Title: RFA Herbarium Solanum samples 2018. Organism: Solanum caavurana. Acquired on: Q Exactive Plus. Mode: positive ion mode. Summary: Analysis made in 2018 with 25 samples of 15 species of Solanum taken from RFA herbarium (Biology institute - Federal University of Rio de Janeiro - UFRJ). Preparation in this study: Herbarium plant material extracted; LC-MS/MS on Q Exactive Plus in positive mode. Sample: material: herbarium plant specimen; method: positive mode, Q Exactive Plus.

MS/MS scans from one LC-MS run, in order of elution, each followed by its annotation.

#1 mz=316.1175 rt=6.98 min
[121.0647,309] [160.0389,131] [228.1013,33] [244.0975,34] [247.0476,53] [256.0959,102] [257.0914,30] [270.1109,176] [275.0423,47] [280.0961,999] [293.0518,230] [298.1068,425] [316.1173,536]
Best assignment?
Ion C17H18NO5+, likely [M+H]+ of C17H17NO5; structure open. (p = 0.77).
Structure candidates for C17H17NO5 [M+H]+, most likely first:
- O=C(O)C1C2C=CC3(CN(CCc4ccc(O)cc4)C(=O)C13)O2, p=13%
- other, p=87%
Fragment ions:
- 121.0647: C8H9O+ (C9H9NO4 lost)
- 160.0389: C9H6NO2+ (C8H12O3 lost)
- 256.0959: C15H14NO3+ (C2H4O2 lost)
- 280.0961: C17H14NO3+ (2 H2O lost)
- 298.1068: C17H16NO4+ (H2O lost)
- 316.1173: C17H18NO5+ precursor

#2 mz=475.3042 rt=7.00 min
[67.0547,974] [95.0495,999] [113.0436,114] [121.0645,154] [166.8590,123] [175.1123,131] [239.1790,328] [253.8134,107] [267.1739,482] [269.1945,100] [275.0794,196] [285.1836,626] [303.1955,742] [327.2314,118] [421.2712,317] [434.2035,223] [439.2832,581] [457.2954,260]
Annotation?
Ion formula C28H43O6+; adduct and structure open. Class: Steroids and steroid derivatives. (p = 0.96).
Fragment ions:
- 67.0547: C5H7+
- 95.0495: C6H7O+
- 121.0645: C8H9O+
- 175.1123: C12H15O+
- 239.1790: C18H23+
- 267.1739: C19H23O+
- 285.1836: C19H25O2+ (C9H18O4 lost)
- 303.1955: C19H27O3+ (C9H16O3 lost)
- 327.2314: C22H31O2+ (C6H12O4 lost)
- 439.2832: C28H39O4+ (2 H2O lost)
- 457.2954: C28H41O5+ (H2O lost)

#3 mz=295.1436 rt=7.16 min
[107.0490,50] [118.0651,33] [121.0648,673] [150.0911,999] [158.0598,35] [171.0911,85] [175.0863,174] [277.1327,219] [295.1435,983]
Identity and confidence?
Ion C18H19N2O2+, likely [M+H]+ of C18H18N2O2; structure open. (p = 0.91).
Structure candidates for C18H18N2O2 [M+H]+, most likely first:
- O=C(CNCCc1ccc(O)cc1)c1c[nH]c2ccccc12 (in silico), p=22%
- other, p=78%
Fragment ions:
- 107.0490: C7H7O+ (C11H12N2O lost)
- 121.0648: C8H9O+ (C10H10N2O lost)
- 150.0911: C9H12NO+ (C9H7NO lost)
- 171.0911: C11H11N2+ (C7H8O2 lost)
- 175.0863: C10H11N2O+ (C8H8O lost)
- 277.1327: C18H17N2O+ (H2O lost)
- 295.1435: C18H19N2O2+ precursor

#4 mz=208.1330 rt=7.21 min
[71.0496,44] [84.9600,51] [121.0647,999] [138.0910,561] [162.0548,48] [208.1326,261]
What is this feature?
Ion formula C12H18NO2+; adduct and structure open. Class: Phenols. (p = 1.00).
Fragment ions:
- 71.0496: C4H7O+ (C8H11NO lost)
- 121.0647: C8H9O+ (C4H9NO lost)
- 138.0910: C8H12NO+ (C4H6O lost)
- 208.1326: C12H18NO2+ precursor

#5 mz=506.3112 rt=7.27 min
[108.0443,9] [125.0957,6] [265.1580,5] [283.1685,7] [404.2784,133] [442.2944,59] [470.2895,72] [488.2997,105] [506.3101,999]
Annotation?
Formula C28H43NO7 ([M+H]+), rings plus double bonds: 8. No structure assigned.
Fragment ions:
- 108.0443: C6H6NO+
- 125.0957: C8H13O+
- 283.1685: C19H23O2+
- 404.2784: C24H38NO4+ (C4H6O3 lost)
- 442.2944: C27H40NO4+ (CH2O2 + H2O lost)
- 470.2895: C28H40NO5+ (2 H2O lost)
- 488.2997: C28H42NO6+ (H2O lost)
- 506.3101: C28H44NO7+ precursor
